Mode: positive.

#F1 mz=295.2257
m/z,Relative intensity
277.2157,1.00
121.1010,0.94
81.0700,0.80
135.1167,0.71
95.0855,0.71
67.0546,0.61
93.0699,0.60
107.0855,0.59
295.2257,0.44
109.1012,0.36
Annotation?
Fragments: 277.2157 C18H29O2+, 135.1167 C10H15+, 121.1010 C9H13+, 95.0855 C7H11+, 81.0700 C6H9+, 67.0546 C5H7+. The ion is C18H31O3+. Eluted at 216 s.

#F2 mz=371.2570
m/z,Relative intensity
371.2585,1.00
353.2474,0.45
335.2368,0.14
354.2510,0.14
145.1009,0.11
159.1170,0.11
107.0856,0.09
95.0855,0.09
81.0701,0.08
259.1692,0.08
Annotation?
The ion is C24H35O3+. Eluted at 217 s.

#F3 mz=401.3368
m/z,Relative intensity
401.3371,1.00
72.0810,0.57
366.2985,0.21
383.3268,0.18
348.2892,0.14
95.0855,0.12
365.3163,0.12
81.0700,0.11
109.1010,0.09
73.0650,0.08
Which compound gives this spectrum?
C22H45N2O4+; most likely C22H44N2O4 as [M+H]+. No structure assigned. Eluted at 217 s.

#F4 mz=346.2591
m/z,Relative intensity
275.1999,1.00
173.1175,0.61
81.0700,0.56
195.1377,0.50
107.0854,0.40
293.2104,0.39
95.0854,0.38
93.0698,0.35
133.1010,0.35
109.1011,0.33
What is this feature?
Fragment formulas: 275.1999 C18H27O2+, 173.1175 C9H17O3+. C18H36NO5+; most likely C18H32O5 as [M+NH4]+. No structure assigned. Eluted at 218 s.

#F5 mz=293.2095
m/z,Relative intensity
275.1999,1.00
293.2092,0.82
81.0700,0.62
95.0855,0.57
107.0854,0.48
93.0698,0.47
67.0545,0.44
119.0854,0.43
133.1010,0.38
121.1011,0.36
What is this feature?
Fragment formulas: 275.1999 C18H27O2+, 81.0700 C6H9+. The ion is C18H29O3+. Eluted at 218 s.

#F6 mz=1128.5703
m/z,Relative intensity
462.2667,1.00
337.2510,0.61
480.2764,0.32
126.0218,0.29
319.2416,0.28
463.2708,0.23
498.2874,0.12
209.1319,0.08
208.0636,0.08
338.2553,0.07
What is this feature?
No annotation. Eluted at 219 s.

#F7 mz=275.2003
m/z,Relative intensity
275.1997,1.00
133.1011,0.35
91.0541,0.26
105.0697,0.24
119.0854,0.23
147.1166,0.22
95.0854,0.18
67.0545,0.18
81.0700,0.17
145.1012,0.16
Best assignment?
The ion is C18H27O2+. Eluted at 220 s.

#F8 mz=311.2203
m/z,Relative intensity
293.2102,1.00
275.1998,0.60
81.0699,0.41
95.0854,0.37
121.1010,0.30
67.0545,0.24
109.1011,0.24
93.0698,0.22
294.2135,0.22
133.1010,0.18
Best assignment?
The ion is C18H31O4+. Eluted at 221 s.

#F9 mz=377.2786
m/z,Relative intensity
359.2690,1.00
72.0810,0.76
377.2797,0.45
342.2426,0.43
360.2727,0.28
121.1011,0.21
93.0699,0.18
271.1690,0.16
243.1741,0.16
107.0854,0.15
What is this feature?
Assigned ions: 359.2690 C22H35N2O2+, 72.0810 C4H10N+. C22H37N2O3+; most likely C22H36N2O3 as [M+H]+. No structure assigned. Eluted at 221 s.

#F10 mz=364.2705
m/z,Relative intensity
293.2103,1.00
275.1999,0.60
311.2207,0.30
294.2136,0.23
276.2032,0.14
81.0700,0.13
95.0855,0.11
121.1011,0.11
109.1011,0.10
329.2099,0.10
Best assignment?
Peaks explained: 311.2207 C18H31O4+, 293.2103 C18H29O3+, 275.1999 C18H27O2+. C18H38NO6+; most likely C18H34O6 as [M+NH4]+. No structure assigned. Class: Fatty Acyls. Eluted at 221 s.
Possible structures for C18H34O6 [M+NH4]+ (probability): Phloionic acid, O=C(O)CCCCCCCC(O)C(O)CCCCCCCC(=O)O 0.46; not listed 0.54

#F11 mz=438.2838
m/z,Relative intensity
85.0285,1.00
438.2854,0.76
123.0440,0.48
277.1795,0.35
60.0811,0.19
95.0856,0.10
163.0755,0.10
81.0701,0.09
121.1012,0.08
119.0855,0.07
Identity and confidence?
Lipid: CAR 17:4;O2 (C24H39NO6, [M+H]+). Only the carbons, unsaturation and extra oxygens of the chain are known. Eluted at 222 s.

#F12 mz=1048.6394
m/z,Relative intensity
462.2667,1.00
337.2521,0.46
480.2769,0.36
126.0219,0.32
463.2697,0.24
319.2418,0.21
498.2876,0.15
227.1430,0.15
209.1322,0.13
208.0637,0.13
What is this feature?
Not annotated. Eluted at 223 s.

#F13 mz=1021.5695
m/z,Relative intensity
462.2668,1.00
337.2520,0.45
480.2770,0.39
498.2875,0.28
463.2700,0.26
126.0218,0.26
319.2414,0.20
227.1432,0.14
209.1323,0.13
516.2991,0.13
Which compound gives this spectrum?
Not annotated. Eluted at 224 s.

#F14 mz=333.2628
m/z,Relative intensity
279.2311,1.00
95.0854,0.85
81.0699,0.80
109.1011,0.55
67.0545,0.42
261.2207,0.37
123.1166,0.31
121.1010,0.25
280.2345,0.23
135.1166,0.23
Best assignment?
Assigned ions: 279.2311 C18H31O2+, 95.0854 C7H11+, 81.0699 C6H9+. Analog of 13,14-dihydro Prostaglandin F1-alpha (CCCCCC(O)CCC1C(O)CC(O)C1CCCCCCC(=O)O); mass difference -26.0157, -C2H2. Likely C18H36O5, observed as [M+H]+. Most simply C2H2 fewer, position undetermined. Treat the relationship as a lead only. Eluted at 224 s.

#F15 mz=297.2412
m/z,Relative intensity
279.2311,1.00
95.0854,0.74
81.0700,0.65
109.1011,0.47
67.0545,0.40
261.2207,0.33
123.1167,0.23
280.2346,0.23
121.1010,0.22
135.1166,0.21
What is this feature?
The ion is C18H33O3+. Eluted at 225 s.

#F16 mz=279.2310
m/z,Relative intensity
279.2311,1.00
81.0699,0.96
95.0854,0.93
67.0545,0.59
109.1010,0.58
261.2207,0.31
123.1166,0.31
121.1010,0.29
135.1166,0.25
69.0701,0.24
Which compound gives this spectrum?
Assigned ions: 95.0854 C7H11+, 81.0699 C6H9+. The ion is C18H31O2+. Class: Fatty Acyls. Eluted at 225 s.

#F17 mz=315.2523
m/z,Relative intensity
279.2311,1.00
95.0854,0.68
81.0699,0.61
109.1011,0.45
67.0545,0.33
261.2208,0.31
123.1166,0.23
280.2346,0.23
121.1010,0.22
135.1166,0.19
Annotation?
C18H35O4+; most likely C18H34O4 as [M+H]+. No structure assigned. Eluted at 225 s.
Possible structures for C18H34O4 [M+H]+ (probability): 18-hydroxy-(9,10)-epoxy-octadecanoate, O=C(O)CCCCCCCC1OC1CCCCCCCCO 0.10; not listed 0.90

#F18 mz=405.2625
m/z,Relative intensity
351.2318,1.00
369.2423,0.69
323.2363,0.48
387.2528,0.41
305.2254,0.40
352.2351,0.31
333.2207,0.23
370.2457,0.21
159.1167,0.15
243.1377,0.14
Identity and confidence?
The ion is C24H37O5+. Eluted at 225 s.

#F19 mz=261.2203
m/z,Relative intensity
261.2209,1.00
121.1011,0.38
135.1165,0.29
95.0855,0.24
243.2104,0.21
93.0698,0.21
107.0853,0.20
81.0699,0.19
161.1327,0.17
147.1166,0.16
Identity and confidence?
The ion is C18H29O+. Class: Fatty Acyls. Eluted at 226 s.

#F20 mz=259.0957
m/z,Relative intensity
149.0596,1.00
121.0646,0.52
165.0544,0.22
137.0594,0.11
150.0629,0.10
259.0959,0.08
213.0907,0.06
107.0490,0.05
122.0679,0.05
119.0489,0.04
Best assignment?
O-Desmethylangolensin, CC(C(=O)c1ccc(O)cc1O)c1ccc(O)cc1; C15H14O4, [M+H]+. No standard was run. Eluted at 229 s.
Possible structures for C15H14O4 [M+H]+ (probability): O-Desmethylangolensin, CC(C(=O)c1ccc(O)cc1O)c1ccc(O)cc1 0.97; not listed 0.03

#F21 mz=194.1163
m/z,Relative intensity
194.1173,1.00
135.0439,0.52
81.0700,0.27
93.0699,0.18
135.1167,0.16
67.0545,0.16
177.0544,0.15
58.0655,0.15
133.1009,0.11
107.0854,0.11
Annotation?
Main product ions: 135.1167 C10H15+, 135.0439 C8H7O2+, 93.0699 C7H9+, 81.0700 C6H9+, 67.0545 C5H7+, 58.0655 C3H8N+. The ion is C11H16NO2+. Eluted at 229 s.

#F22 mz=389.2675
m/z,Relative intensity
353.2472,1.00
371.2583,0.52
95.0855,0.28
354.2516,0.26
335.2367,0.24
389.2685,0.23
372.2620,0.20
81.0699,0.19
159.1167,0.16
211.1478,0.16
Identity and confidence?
The ion is C24H37O4+. Eluted at 229 s.

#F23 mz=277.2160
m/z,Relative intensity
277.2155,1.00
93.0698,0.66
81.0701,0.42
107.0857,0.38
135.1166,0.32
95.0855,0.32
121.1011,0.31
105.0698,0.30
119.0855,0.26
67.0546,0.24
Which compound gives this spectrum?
The ion is C18H29O2+. Eluted at 231 s.

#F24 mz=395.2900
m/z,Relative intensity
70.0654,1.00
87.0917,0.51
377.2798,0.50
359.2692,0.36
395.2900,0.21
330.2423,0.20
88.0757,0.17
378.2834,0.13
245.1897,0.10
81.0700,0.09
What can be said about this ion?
The ion is C22H39N2O4+. Eluted at 231 s.

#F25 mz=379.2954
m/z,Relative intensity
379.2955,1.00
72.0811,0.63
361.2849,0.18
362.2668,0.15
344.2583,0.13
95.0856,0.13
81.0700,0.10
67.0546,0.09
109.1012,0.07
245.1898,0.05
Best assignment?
C22H39N2O3+; most likely C22H38N2O3 as [M+H]+. No structure assigned. Eluted at 231 s.

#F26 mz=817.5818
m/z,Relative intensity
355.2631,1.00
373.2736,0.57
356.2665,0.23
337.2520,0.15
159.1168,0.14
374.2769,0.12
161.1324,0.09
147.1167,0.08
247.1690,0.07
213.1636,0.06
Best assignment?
Assigned ions: 373.2736 C24H37O3+, 355.2631 C24H35O2+, 337.2520 C24H33O+, 161.1324 C12H17+, 159.1168 C12H15+, 147.1167 C11H15+. The ion is C48H81O10+. Eluted at 234 s.
Possible structures for C24H40O5 [2M+H]+ (probability): cholic acid, CC(CCC(=O)O)C1CCC2C3C(O)CC4CC(O)CCC4(C)C3CC(O)C12C 0.30; not listed 0.70

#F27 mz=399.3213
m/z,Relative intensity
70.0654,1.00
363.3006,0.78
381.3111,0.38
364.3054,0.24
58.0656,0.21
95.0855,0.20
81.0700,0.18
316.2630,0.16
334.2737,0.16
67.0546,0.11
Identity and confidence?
The ion is C22H43N2O4+. Eluted at 234 s.

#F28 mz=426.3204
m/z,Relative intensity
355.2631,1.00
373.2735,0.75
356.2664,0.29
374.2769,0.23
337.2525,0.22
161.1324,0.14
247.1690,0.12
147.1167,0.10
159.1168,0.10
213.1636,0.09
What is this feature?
Assigned ions: 373.2735 C24H37O3+, 355.2631 C24H35O2+, 337.2525 C24H33O+. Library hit: cholic acid; C24H40O5; [M+NH4]+; CC(CCC(=O)O)C1CCC2C3C(O)CC4CC(O)CCC4(C)C3CC(O)C12C. Eluted at 235 s.

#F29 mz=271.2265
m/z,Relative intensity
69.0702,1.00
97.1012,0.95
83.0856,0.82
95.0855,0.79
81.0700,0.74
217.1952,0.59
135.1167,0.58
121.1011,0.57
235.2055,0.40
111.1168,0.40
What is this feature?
Assigned ions: 97.1012 C7H13+, 83.0856 C6H11+, 69.0702 C5H9+. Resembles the [M+H]+ spectrum of FA 16:1 (m/z 255.2319); the precursor differs by +O. Formula C16H30O3, [M+H]+. Most simply an extra oxygen (hydroxylated or oxidized form), position undetermined. The link is tentative. Eluted at 235 s.

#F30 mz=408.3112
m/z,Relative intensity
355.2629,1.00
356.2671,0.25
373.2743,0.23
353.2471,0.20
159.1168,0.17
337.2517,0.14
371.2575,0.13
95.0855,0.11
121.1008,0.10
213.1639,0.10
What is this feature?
Main product ions: 373.2743 C24H37O3+, 355.2629 C24H35O2+, 337.2517 C24H33O+, 159.1168 C12H15+, 121.1008 C9H13+, 95.0855 C7H11+. The ion is C24H42NO4+. Eluted at 236 s.

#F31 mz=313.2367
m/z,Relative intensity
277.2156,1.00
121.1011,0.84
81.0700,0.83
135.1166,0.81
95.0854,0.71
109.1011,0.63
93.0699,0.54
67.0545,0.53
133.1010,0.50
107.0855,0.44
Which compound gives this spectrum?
Fragment formulas: 277.2156 C18H29O2+, 121.1011 C9H13+. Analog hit: FA 18:2;O3 | [M+H-H2O]+ | delta +2.0157 | +H2. Ion formula C18H33O4+. Reads as two more hydrogens (a reduced form). The scaffold is a hypothesis. Eluted at 238 s.

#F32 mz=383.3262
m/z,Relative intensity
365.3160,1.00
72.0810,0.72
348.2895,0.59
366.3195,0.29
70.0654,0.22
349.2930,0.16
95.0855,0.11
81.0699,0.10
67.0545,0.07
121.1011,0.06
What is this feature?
C22H43N2O3+; most likely C22H42N2O3 as [M+H]+. No structure assigned. Eluted at 239 s.

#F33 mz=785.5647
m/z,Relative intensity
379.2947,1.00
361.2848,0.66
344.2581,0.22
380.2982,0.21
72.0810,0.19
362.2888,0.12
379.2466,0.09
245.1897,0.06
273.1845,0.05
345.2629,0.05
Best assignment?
Unknown. Eluted at 239 s.

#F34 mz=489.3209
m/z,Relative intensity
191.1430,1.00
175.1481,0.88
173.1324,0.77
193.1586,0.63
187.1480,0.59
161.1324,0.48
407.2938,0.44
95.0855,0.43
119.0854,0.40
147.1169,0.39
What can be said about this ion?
C29H45O6+; most likely C29H44O6 as [M+H]+. No structure assigned. Eluted at 239 s.
Possible structures for C29H44O6 [M+H]+ (probability): CC1(C)CCC2(C(=O)O)CCC3=C(CCC4C3(C)CCC3C4(C)CC(O)C(O)C3(C)C(=O)O)C2C1 0.16; not listed 0.84

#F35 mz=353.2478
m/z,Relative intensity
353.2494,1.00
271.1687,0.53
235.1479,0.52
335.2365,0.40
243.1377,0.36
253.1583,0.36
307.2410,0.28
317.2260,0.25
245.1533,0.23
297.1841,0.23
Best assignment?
Tentative composition C24H33O2+. Possibly formed in the source. Eluted at 240 s.

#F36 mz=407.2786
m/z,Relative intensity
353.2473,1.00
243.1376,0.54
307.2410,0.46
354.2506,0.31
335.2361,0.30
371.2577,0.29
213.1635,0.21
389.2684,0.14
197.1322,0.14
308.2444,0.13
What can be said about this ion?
Neutral formula C24H38O5 ([M+H]+); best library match 3-alpha-7-beta-12-keto, SMILES CC(CCC(=O)O)C1CCC2C3C(O)CC4CC(O)CCC4(C)C3CC(=O)C12C. Eluted at 240 s.

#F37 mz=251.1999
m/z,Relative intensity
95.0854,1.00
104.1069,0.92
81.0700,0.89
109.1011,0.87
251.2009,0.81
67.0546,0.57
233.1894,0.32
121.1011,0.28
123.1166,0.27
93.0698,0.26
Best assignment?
Assigned ions: 233.1894 C16H25O+, 121.1011 C9H13+, 109.1011 C8H13+, 95.0854 C7H11+, 81.0700 C6H9+, 67.0546 C5H7+. The ion is C16H27O2+. Eluted at 243 s.

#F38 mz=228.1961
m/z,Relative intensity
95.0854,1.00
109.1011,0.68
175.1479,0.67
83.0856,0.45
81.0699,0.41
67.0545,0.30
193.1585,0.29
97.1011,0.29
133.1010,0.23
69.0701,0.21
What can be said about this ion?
Peaks explained: 175.1479 C13H19+, 109.1011 C8H13+, 95.0854 C7H11+. The ion is C13H26NO2+. Class: Fatty Acyls. Eluted at 245 s.

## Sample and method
Organism: Mus musculus
Instrument: Q Exactive
This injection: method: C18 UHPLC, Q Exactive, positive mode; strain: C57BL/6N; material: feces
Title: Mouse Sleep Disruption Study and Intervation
